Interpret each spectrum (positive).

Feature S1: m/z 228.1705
strong (>30%): 210.161 [C11H20N3O+ loss of H2O] 228.172 [precursor]
medium (5-30%): 124.087 [C6H10N3+] 163.940
weak (<5%): 84.056 [C3H6N3+] 109.065 [C7H9O+] 109.102 [C8H13+] 110.072 [C5H8N3+] 112.087 [C5H10N3+] 115.087 [C5H11N2O+] 128.951 154.086 [C8H12NO2+ loss of C3H10N2] 165.091 168.101 [C9H14NO2+ loss of C2H8N2] 168.138 [C10H18NO+ loss of CH4N2O] 186.148 [C10H20NO2+ loss of CH2N2] 192.151 [C11H18N3+ loss of 2 H2O] 210.112
Result: The ion is C11H22N3O2+. Confidence 0.91. Retention time: 2.7 min.

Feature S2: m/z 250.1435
strong (>30%): 250.144 [precursor]
medium (5-30%): 232.133 [C14H18NO2+ loss of H2O]
weak (<5%): 126.055 [C6H8NO2+] 140.071 [C7H10NO2+] 160.097 [C7H14NO3+ loss of C7H6] 160.113 [C11H14N+ loss of C3H6O3] 162.091 [C10H12NO+ loss of C4H8O2] 168.066 [C8H10NO3+ loss of C6H10] 176.107 [C11H14NO+ loss of C3H6O2] 190.122 204.103 [C12H14NO2+ loss of C2H6O] 204.137 205.098 205.134 226.924 232.098 232.114 233.093
Result: The ion is C14H20NO3+. Confidence 0.98. Retention time: 2.0 min.

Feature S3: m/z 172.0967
strong (>30%): 96.045 [C5H6NO+ loss of C3H8O2] 113.060 [C6H9O2+ loss of C2H5NO] 130.967 148.977 154.086 [C8H12NO2+ loss of H2O] 172.097 [precursor]
medium (5-30%): 84.045 [C4H6NO+ loss of C4H8O2] 85.065 [C5H9O+ loss of C3H5NO2] 89.940 95.050 [C6H7O+ loss of C2H7NO2] 98.060 [C5H8NO+ loss of C3H6O2] 104.071 [C4H10NO2+ loss of C4H4O] 107.951 110.060 [C6H8NO+ loss of C2H6O2] 112.076 [C6H10NO+ loss of C2H4O2] 125.961 126.128 130.086 [C6H12NO2+ loss of C2H2O]
Result: The ion is C8H14NO3+. Confidence 0.99. Retention time: 2.1 min.

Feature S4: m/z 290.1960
strong (>30%): 85.065 [C5H9O+] 99.044 [C5H7O2+] 119.086 [C9H11+] 127.075 [C7H11O2+] 137.096 [C9H13O+] 161.133 [C12H17+] 207.138 [C13H19O2+ loss of CH9NO3] 225.149 [C13H21O3+ loss of CH7NO2] 254.175 [C14H24NO3+ loss of 2 H2O] 272.186 [C14H26NO4+ loss of H2O]
medium (5-30%): 81.071 [C6H9+] 93.070 [C7H9+] 107.086 [C8H11+] 111.081 [C7H11O+] 133.101 151.112 [C10H15O+] 169.122 [C10H17O2+] 272.078
Result: The ion is C14H28NO5+. Confidence 0.99. Retention time: 2.3 min.

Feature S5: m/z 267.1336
strong (>30%): 249.124 [C13H17N2O3+ loss of H2O] 267.135 [precursor]
medium (5-30%): 95.050 [C6H7O+] 99.044 [C5H7O2+] 133.101 137.060 [C8H9O2+] 161.096 179.082 [C9H11N2O2+ loss of C4H8O2] 221.131 222.112 [C12H16NO3+ loss of CH3NO] 231.113 [C13H15N2O2+ loss of 2 H2O] 232.096 [C13H14NO3+ loss of H2O + NH3] 235.107 [C12H15N2O3+ loss of CH4O] 249.163 250.106
weak (<5%): 147.081 [C10H11O+] 203.104 [C8H15N2O4+ loss of C5H4] 204.101 [C12H14NO2+ loss of CH5NO2]
Result: The ion is C13H19N2O4+. Confidence 0.98. Retention time: 2.7 min.

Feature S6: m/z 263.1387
strong (>30%): 263.140 [precursor]
medium (5-30%): 217.135 245.092 245.129 [C14H17N2O2+ loss of H2O]
weak (<5%): 83.050 [C5H7O+] 86.097 [C5H12N+] 201.103 [C12H13N2O+ loss of C2H6O2] 202.110 203.082 [C11H11N2O2+ loss of C3H8O] 203.118 [C12H15N2O+ loss of C2H4O2] 217.101 219.114 [C12H15N2O2+ loss of C2H4O] 219.149 [C13H19N2O+ loss of CO2] 227.067 227.118 [C14H15N2O+ loss of 2 H2O] 231.113 [C13H15N2O2+ loss of CH4O] 235.145 [C13H19N2O2+ loss of CO] 246.113 [C14H16NO3+ loss of NH3]
Result: The ion is C14H19N2O3+. Confidence 0.99. Retention time: 2.6 min.

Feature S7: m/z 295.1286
strong (>30%): 295.129 [precursor]
medium (5-30%): 122.072 [C8H10O+•] 123.080 232.098 [C13H14NO3+ loss of CH5NO2] 233.129 [C13H17N2O2+ loss of CH2O3] 249.124 [C13H17N2O3+ loss of CH2O2] 259.108 [C14H15N2O3+ loss of 2 H2O] 277.119 [C14H17N2O4+ loss of H2O] 277.155 278.105
weak (<5%): 151.075 [C9H11O2+] 157.101 [C12H13+] 161.096 189.091 [C12H13O2+] 221.118 [C13H17O3+ loss of CH2N2O2] 250.109 251.140 [C13H19N2O3+ loss of CO2] 263.104 [C13H15N2O4+ loss of CH4O]
Result: The ion is C14H19N2O5+. Confidence 1.00. Retention time: 2.0 min.
Possible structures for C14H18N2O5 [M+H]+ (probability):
NC(=O)CCC(NC(Cc1ccccc1)C(=O)O)C(=O)O 0.07
Glutamylphenylalanine, NC(CCC(=O)NC(Cc1ccccc1)C(=O)O)C(=O)O 0.05
not listed 0.88

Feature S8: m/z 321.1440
strong (>30%): 289.118 [C15H17N2O4+ loss of CH4O] 321.145 [precursor]
medium (5-30%): 303.098 303.136
weak (<5%): 83.050 [C5H7O+] 99.045 [C5H7O2+] 159.028 229.098 [C13H13N2O2+ loss of C3H8O3] 230.105 243.117 259.144 [C15H19N2O2+ loss of CH2O3] 261.124 [C14H17N2O3+ loss of C2H4O2] 271.108 [C15H15N2O3+ loss of CH6O2] 275.138 [C15H19N2O3+ loss of CH2O2] 277.156 285.123 [C16H17N2O3+ loss of 2 H2O] 303.171 304.121
Result: The ion is C16H21N2O5+. Confidence 1.00. Retention time: 2.8 min.

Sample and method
Source given for the study: environmental samples
Acquired on: Q Exactive
Preparation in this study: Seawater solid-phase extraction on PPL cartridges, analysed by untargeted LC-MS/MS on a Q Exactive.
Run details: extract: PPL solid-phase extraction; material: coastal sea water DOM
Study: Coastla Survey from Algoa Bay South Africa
